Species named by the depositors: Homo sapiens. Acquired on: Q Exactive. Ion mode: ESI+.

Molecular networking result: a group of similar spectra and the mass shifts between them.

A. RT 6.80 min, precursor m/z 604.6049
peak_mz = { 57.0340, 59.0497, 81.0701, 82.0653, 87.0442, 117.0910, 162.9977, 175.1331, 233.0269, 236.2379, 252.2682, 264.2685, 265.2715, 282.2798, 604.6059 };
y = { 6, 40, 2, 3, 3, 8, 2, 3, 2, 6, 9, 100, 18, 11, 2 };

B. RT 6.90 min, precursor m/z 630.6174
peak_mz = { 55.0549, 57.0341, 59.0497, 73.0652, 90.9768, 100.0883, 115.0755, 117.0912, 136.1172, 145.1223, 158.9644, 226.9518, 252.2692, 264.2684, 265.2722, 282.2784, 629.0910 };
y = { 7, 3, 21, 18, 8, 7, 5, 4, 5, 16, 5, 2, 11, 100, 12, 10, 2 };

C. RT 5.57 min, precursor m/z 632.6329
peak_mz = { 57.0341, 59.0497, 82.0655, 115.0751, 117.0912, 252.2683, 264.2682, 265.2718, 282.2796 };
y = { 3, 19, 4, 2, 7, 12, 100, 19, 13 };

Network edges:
C vs A: delta m/z 28.0280, +C2H4
C vs B: delta m/z 2.0154, +H2

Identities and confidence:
C: [M+H-H2O]+ of Cer 18:1;O2/24:0, C42H83NO3 (rule-based lipid annotation).
A: Lipid: Cer 18:1;O2/22:0 (C40H79NO3, [M+H-H2O]+). Double-bond positions are not determined.
B: [M+H-H2O]+ of Cer 18:1;O2/24:1, C42H81NO3 (rule-based lipid annotation).
